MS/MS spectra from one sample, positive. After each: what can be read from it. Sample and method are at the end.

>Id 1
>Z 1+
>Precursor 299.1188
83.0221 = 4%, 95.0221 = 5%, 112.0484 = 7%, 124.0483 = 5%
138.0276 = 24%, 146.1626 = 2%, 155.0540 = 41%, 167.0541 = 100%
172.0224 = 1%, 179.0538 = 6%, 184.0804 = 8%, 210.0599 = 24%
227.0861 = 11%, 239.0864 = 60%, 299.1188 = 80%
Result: C7H16N8NaO4+; most likely C7H16N8O4 as [M+Na]+. No structure assigned. (p = 0.97). It comes off at 0.3 min.
Ranked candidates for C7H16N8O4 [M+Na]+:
Trimethylenetetraurea, NC(=O)NCNC(=O)NCNC(=O)NCNC(N)=O (49%)
something else (51%)
Peak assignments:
95.0221: C2H4N2NaO+
124.0483: C3H7N3NaO+
138.0276: C3H5N3NaO2+
167.0541: C4H8N4NaO2+
179.0538: C5H8N4NaO2+
210.0599: C5H9N5NaO3+ loss of C2H7N3O
239.0864: C6H12N6NaO3+ loss of CH4N2O
299.1188: C7H16N8NaO4+ precursor

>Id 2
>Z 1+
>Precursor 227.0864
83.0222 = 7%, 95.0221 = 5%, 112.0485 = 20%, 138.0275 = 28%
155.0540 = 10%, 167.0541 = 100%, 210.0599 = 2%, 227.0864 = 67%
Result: C5H12N6NaO3+; most likely C5H12N6O3 as [M+Na]+. No structure assigned. This ion alone may not settle the call. (p = 0.91). It comes off at 0.3 min.
Peak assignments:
95.0221: C2H4N2NaO+
138.0275: C3H5N3NaO2+ loss of C2H7N3O
167.0541: C4H8N4NaO2+ loss of CH4N2O
227.0864: C5H12N6NaO3+ precursor

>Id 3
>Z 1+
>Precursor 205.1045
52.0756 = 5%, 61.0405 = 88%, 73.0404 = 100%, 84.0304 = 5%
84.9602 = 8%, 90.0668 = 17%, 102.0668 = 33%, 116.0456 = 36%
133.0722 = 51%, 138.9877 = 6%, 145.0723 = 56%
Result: The ion is C5H13N6O3+. Possibly formed in the source. (p = 0.98). It comes off at 0.4 min.
Peak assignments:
73.0404: C2H5N2O+
102.0668: C3H8N3O+
116.0456: C3H6N3O2+ loss of C2H7N3O
145.0723: C4H9N4O2+ loss of CH4N2O

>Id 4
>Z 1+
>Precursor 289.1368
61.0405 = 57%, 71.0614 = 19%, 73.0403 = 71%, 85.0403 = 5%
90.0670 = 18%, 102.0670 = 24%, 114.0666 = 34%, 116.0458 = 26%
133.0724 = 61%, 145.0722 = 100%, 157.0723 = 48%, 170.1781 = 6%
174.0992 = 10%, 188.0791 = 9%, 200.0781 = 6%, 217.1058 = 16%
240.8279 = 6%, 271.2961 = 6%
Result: The ion is C8H17N8O4+. (p = 0.98). It comes off at 0.4 min.
Peak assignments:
71.0614: C3H7N2+
73.0403: C2H5N2O+
85.0403: C3H5N2O+
102.0670: C3H8N3O+
114.0666: C4H8N3O+
116.0458: C3H6N3O2+
145.0722: C4H9N4O2+
157.0723: C5H9N4O2+
174.0992: C5H12N5O2+
188.0791: C5H10N5O3+
200.0781: C6H10N5O3+ loss of C2H7N3O

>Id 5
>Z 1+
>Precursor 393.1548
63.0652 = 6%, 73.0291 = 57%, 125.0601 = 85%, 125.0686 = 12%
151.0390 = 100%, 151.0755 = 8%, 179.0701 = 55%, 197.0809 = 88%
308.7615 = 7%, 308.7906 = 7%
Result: The ion is C20H25O8+. (p = 1.00). It comes off at 2.4 min.
Peak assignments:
73.0291: C3H5O2+
125.0601: C7H9O2+
151.0390: C8H7O3+
151.0755: C9H11O2+
179.0701: C10H11O3+
197.0809: C10H13O4+

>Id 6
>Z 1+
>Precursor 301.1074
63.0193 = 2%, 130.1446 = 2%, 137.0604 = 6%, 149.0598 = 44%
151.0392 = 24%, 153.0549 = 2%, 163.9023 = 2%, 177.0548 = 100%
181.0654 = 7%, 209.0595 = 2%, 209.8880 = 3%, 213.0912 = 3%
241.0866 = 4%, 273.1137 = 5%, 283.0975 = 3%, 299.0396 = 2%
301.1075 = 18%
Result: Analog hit: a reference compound | COc1ccc2c(c1)C(=O)CC(c1ccccc1)O2 | [M+H]+ | delta +46.0055 | +CH2O2. (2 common, 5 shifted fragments) Likely C17H16O5, observed as [M+H]+. The scaffold is a hypothesis. It comes off at 2.8 min.
Peak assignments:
137.0604: C8H9O2+
149.0598: C9H9O2+
151.0392: C8H7O3+
177.0548: C10H9O3+
213.0912: C14H13O2+ loss of C3H4O3
241.0866: C15H13O3+ loss of C2H4O2
283.0975: C17H15O4+ loss of H2O
301.1075: C17H17O5+ precursor

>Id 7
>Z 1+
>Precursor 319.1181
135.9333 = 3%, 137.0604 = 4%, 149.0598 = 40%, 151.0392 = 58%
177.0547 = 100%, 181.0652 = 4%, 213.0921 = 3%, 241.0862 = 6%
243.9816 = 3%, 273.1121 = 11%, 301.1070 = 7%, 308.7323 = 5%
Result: C17H19O6+; most likely C17H18O6 as [M+H]+. No structure assigned. (p = 1.00). It comes off at 2.8 min.
Ranked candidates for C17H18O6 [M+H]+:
COc1cc(C(=O)C(CO)c2ccc(O)c(OC)c2)ccc1O (41%)
Erone, COc1cc(C(=O)C(CO)Oc2ccccc2OC)ccc1O (18%)
COc1ccc(C(=O)C(O)Cc2ccc(O)c(OC)c2)c(O)c1 (7%)
COc1ccc(O)c(C(=O)C(CO)c2ccc(OC)c(O)c2)c1 (4%)
something else (30%)
Peak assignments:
149.0598: C9H9O2+
151.0392: C8H7O3+
177.0547: C10H9O3+
181.0652: C13H9O+
241.0862: C15H13O3+ loss of C2H6O3
273.1121: C16H17O4+ loss of CH2O2
301.1070: C17H17O5+ loss of H2O

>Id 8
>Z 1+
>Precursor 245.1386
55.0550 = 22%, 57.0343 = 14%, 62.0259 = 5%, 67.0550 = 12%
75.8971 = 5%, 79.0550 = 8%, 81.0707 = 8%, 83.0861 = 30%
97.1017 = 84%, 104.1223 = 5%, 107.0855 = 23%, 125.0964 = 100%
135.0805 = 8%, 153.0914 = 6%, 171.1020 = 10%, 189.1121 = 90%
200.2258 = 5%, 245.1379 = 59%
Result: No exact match. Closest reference: Diethyl 2-methyl-3-oxosuccinate, CCOC(=O)C(=O)C(C)C(=O)OCC ([M+H]+ 203.0914), shifted by +42.0470 (+C3H6). 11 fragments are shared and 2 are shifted. So [M+H]+ of C12H20O5. The link is tentative. It comes off at 2.8 min.
Peak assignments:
55.0550: C4H7+
57.0343: C3H5O+
67.0550: C5H7+
79.0550: C6H7+
81.0707: C6H9+
83.0861: C6H11+
97.1017: C7H13+
107.0855: C8H11+
125.0964: C8H13O+
135.0805: C9H11O+
153.0914: C9H13O2+ loss of C3H8O3
171.1020: C9H15O3+ loss of C3H6O2
189.1121: C9H17O4+ loss of C3H4O
245.1379: C12H21O5+ precursor

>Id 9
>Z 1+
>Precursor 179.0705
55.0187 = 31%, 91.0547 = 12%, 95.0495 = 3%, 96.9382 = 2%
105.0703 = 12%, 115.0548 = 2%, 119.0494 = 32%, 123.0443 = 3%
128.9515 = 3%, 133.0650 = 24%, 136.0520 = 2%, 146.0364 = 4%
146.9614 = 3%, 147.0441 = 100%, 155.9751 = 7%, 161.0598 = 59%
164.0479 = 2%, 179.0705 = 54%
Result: C10H10O3, seen as [M+H]+. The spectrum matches Coniferyl aldehyde, COc1cc(C=CC=O)ccc1O (MSI level 2). It comes off at 2.9 min.
Peak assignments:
55.0187: C3H3O+
91.0547: C7H7+ benzyl/tropylium
95.0495: C6H7O+ loss of C4H4O2
105.0703: C8H9+ loss of C2H2O3
115.0548: C9H7+ loss of CH2O2 + H2O
119.0494: C8H7O+ loss of C2H4O2
123.0443: C7H7O2+ (piece *c1ccc(O)c(OC)c1)
133.0650: C9H9O+ loss of CH2O2
147.0441: C9H7O2+ coumaroyl acylium
161.0598: C10H9O2+ loss of H2O
179.0705: C10H11O3+ precursor

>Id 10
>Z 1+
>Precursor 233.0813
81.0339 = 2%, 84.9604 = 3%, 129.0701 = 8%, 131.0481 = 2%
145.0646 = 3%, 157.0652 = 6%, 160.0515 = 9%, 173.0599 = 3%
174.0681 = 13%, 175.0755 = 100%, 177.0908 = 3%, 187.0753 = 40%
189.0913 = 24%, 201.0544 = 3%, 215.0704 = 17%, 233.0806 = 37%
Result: C13H13O4+; most likely C13H12O4 as [M+H]+. No structure assigned. (p = 0.94). It comes off at 3.0 min.
Peak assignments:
129.0701: C10H9+
157.0652: C11H9O+ loss of C2H4O3
174.0681: C11H10O2+•
175.0755: C11H11O2+ loss of C2H2O2
187.0753: C12H11O2+ loss of CH2O2
189.0913: C12H13O2+ loss of CO2
215.0704: C13H11O3+ loss of H2O
233.0806: C13H13O4+ precursor

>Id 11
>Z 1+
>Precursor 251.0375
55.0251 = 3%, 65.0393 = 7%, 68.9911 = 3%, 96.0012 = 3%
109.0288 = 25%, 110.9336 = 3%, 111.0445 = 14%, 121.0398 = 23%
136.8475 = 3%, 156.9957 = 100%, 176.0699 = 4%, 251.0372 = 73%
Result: C12H10O4S, seen as [M+H]+. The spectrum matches Bisphenol S, O=S(=O)(c1ccc(O)cc1)c1ccc(O)cc1 (MSI level 2). It comes off at 3.0 min.
Peak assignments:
65.0393: C5H5+
109.0288: C6H5O2+
111.0445: C6H7O2+
156.9957: C6H5O3S+ (piece *S(=O)(=O)c1ccc(O)cc1)
251.0372: C12H11O4S+ precursor

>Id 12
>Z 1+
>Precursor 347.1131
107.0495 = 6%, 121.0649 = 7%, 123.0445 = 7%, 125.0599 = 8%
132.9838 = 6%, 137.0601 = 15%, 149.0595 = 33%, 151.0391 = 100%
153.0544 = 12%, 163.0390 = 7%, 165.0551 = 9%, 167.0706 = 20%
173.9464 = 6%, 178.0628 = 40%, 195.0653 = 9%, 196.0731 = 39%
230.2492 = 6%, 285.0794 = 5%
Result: C18H19O7+; most likely C18H18O7 as [M+H]+. No structure assigned. (p = 0.92). It comes off at 3.2 min.
Ranked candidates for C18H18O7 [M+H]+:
COc1cc(C(=O)C(CO)Oc2ccc(C=O)cc2OC)ccc1O (in silico) (16%)
something else (84%)
Peak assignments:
107.0495: C7H7O+
121.0649: C8H9O+
123.0445: C7H7O2+
125.0599: C7H9O2+
137.0601: C8H9O2+
149.0595: C9H9O2+
151.0391: C8H7O3+
153.0544: C8H9O3+
163.0390: C9H7O3+
165.0551: C9H9O3+
167.0706: C9H11O3+
178.0628: C10H10O3+•
195.0653: C10H11O4+
196.0731: C10H12O4+•

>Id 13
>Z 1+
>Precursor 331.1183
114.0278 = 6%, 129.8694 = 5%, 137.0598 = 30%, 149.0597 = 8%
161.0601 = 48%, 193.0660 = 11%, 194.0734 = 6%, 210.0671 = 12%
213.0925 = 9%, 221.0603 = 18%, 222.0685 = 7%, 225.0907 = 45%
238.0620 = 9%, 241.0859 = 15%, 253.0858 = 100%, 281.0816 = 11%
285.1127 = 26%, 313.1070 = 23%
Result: C18H19O6+; most likely C18H18O6 as [M+H]+. No structure assigned. (p = 0.96). It comes off at 3.3 min.
Ranked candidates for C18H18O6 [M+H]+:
Ficusal, COc1cc(C2Oc3c(OC)cc(C=O)cc3C2CO)ccc1O (34%)
COc1cc(O)cc(C2Oc3c(OC)cc(C=O)cc3C2CO)c1 (5%)
3,4-bis(4-hydroxy-3-methoxyphenyl)oxolan-2-one, COc1cc(C2COC(=O)C2c2ccc(O)c(OC)c2)ccc1O (5%)
something else (56%)
Peak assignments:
137.0598: C8H9O2+
149.0597: C9H9O2+
161.0601: C10H9O2+
193.0660: C14H9O+
210.0671: C14H10O2+•
221.0603: C15H9O2+
225.0907: C15H13O2+
241.0859: C15H13O3+ loss of C3H6O3
253.0858: C16H13O3+ loss of C2H6O3
281.0816: C17H13O4+ loss of CH6O2
285.1127: C17H17O4+ loss of CH2O2
313.1070: C18H17O5+ loss of H2O

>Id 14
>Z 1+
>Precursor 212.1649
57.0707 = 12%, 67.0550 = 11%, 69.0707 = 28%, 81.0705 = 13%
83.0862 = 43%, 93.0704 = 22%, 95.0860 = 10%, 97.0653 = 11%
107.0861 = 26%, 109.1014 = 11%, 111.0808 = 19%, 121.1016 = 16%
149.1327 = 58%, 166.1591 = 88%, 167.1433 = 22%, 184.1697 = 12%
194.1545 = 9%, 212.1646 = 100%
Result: The ion is C12H22NO2+. (p = 1.00). It comes off at 3.5 min.
Ranked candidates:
azacyclotridecane-2,13-dione, O=C1CCCCCCCCCCC(=O)N1 as [M+H]+ (16%)
12-amino-12-oxododecanoic acid, NC(=O)CCCCCCCCCCC(=O)O as [M+H-H2O]+ (in silico) (9%)
something else (75%)
Peak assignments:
57.0707: C4H9+
67.0550: C5H7+
69.0707: C5H9+
81.0705: C6H9+
83.0862: C6H11+
93.0704: C7H9+
95.0860: C7H11+
97.0653: C6H9O+
107.0861: C8H11+
109.1014: C8H13+
111.0808: C7H11O+
121.1016: C9H13+ loss of C3H9NO2
149.1327: C11H17+ loss of CH5NO2
166.1591: C11H20N+ loss of CH2O2
167.1433: C11H19O+ loss of CH3NO
184.1697: C11H22NO+ loss of CO
194.1545: C12H20NO+ loss of H2O
212.1646: C12H22NO2+ precursor

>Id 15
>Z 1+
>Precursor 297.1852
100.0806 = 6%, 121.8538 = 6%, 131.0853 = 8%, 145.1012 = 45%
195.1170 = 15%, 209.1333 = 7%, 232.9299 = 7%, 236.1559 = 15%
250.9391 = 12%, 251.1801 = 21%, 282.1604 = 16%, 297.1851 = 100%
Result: The ion is C20H25O2+. (p = 1.00). It comes off at 3.9 min.
Peak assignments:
131.0853: C10H11+
145.1012: C11H13+
195.1170: C15H15+
209.1333: C16H17+ loss of C4H8O2
236.1559: C18H20+•
251.1801: C19H23+ loss of CH2O2
297.1851: C20H25O2+ precursor

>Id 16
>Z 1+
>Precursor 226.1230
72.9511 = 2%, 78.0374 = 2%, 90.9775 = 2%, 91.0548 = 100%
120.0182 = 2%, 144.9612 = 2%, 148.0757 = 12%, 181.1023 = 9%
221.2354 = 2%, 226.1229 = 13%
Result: C15H16NO+; most likely C15H15NO as [M+H]+. No structure assigned. (p = 0.99). It comes off at 4.4 min.
Ranked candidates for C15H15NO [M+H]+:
N,N-dibenzylformamide, O=CN(Cc1ccccc1)Cc1ccccc1 (35%)
N-Benzyl-2-phenylacetamide, O=C(Cc1ccccc1)NCc1ccccc1 (12%)
something else (53%)
Peak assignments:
91.0548: C7H7+
148.0757: C9H10NO+ loss of C6H6
181.1023: C14H13+ loss of CH3NO
226.1229: C15H16NO+ precursor

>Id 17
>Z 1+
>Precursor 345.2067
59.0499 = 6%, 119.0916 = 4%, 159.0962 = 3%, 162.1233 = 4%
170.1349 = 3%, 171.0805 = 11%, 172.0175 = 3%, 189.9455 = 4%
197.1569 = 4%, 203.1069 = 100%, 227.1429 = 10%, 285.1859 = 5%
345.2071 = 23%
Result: C21H29O4+; most likely C21H28O4 as [M+H]+. No structure assigned. Likely class: Prenol lipids. (p = 0.96). It comes off at 4.6 min.
Ranked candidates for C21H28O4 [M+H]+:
Methyl 15-hydroxy-7-oxodehydroabietate, COC(=O)C1(C)CCCC2(C)c3ccc(C(C)(C)O)cc3C(=O)CC12 (38%)
COC(=O)C1(C)CCCC2(C)c3cc(OC)c(C(C)=O)cc3CCC12 (27%)
COC(=O)C1(C)CCCC2(C)c3cc(O)c(C(C)C)cc3C(=O)CC12 (5%)
something else (30%)
Peak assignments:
59.0499: C3H7O+
171.0805: C12H11O+
203.1069: C13H15O2+
227.1429: C16H19O+
285.1859: C19H25O2+ loss of C2H4O2
345.2071: C21H29O4+ precursor

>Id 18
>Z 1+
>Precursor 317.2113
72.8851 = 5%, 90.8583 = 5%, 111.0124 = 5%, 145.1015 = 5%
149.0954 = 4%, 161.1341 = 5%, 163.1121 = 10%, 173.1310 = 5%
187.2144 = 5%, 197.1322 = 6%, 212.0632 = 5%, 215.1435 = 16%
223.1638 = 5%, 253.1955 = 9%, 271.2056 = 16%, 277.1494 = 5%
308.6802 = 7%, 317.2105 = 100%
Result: The ion is C20H29O3+. (p = 0.99). It comes off at 5.0 min.
Ranked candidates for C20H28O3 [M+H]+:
7-oxo-13-epi-pimara-8,15-dien-18-oic acid, C=CC1(C)CCC2=C(C1)C(=O)CC1C(C)(C(=O)O)CCCC21C (10%)
something else (90%)
Peak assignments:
145.1015: C11H13+
149.0954: C10H13O+
163.1121: C11H15O+
197.1322: C15H17+
215.1435: C15H19O+
253.1955: C19H25+ loss of CH2O2 + H2O
271.2056: C19H27O+ loss of CH2O2
317.2105: C20H29O3+ precursor

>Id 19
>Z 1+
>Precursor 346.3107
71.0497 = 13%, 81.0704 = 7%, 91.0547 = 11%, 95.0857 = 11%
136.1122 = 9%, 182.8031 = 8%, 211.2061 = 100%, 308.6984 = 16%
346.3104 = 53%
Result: C23H40NO+; most likely C23H40NO as [M]+. No structure assigned. (p = 0.95). It comes off at 5.1 min.
Ranked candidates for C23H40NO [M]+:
CCCCCCCCCCC(=O)CCC[N+](C)(C)Cc1ccccc1 (in silico) (17%)
something else (83%)
Peak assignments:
71.0497: C4H7O+
81.0704: C6H9+
91.0547: C7H7+
95.0857: C7H11+
136.1122: C9H14N+
211.2061: C14H27O+
346.3104: C23H40NO+ precursor

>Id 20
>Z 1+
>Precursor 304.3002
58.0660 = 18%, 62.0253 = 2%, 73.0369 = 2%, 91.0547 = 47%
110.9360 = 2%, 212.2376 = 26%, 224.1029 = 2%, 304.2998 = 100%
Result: The ion is C21H38N+. Likely class: Benzene and substituted derivatives. (p = 1.00). It comes off at 5.4 min.
Peak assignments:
58.0660: C3H8N+
91.0547: C7H7+
212.2376: C14H30N+ loss of C7H8
304.2998: C21H38N+ precursor

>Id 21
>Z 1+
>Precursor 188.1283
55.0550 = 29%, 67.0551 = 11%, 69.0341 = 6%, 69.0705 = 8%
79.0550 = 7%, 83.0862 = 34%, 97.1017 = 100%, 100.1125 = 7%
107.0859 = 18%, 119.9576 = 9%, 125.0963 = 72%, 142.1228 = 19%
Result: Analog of Azelaic acid (O=C(O)CCCCCCCC(=O)O); mass difference -0.9840, +HN -O. 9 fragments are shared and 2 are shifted. That gives C9H17NO3 ([M+H]+). Probably O replaced by NH (such as acid to amide); the site is not known. The scaffold is a hypothesis. It comes off at 5.9 min.
Peak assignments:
55.0550: C4H7+
67.0551: C5H7+
69.0341: C4H5O+
69.0705: C5H9+
79.0550: C6H7+
83.0862: C6H11+
97.1017: C7H13+ loss of C2H5NO3
100.1125: C6H14N+ loss of C3H4O3
107.0859: C8H11+ loss of CH7NO3
125.0963: C8H13O+ loss of CH5NO2
142.1228: C8H16NO+ loss of CH2O2

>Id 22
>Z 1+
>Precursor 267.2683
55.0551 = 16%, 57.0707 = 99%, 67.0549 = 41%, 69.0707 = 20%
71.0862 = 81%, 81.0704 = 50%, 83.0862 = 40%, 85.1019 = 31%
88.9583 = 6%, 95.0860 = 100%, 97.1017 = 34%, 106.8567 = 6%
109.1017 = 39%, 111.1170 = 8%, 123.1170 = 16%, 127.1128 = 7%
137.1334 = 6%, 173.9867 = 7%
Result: The ion is C18H35O+. (p = 1.00). It comes off at 6.9 min.
Peak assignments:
55.0551: C4H7+
57.0707: C4H9+
67.0549: C5H7+
69.0707: C5H9+
71.0862: C5H11+
81.0704: C6H9+
83.0862: C6H11+
85.1019: C6H13+
95.0860: C7H11+
97.1017: C7H13+
109.1017: C8H13+
111.1170: C8H15+
123.1170: C9H15+
127.1128: C8H15O+
137.1334: C10H17+

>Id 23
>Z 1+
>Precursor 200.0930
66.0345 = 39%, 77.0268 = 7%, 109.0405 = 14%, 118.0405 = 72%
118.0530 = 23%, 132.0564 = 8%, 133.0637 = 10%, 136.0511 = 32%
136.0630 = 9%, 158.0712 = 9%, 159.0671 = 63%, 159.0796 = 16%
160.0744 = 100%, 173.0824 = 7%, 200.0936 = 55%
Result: The ion is C10H10N5+. (p = 1.00). It comes off at 10.3 min.
Peak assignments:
66.0345: C4H4N+
118.0405: C6H4N3+ loss of C4H6N2
118.0530: C7H6N2+•
132.0564: C7H6N3+ loss of C3H4N2
133.0637: C7H7N3+•
136.0630: C5H6N5+ loss of C5H4
158.0712: C9H8N3+ loss of CH2N2
159.0671: C8H7N4+ loss of C2H3N
159.0796: C9H9N3+•
160.0744: C8H8N4+•
173.0824: C9H9N4+ loss of HCN
200.0936: C10H10N5+ precursor

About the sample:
Instrument: Q Exactive
Study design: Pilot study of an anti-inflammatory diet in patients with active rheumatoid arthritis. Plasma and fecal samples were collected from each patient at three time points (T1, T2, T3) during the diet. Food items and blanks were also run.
Run type: blank
Method: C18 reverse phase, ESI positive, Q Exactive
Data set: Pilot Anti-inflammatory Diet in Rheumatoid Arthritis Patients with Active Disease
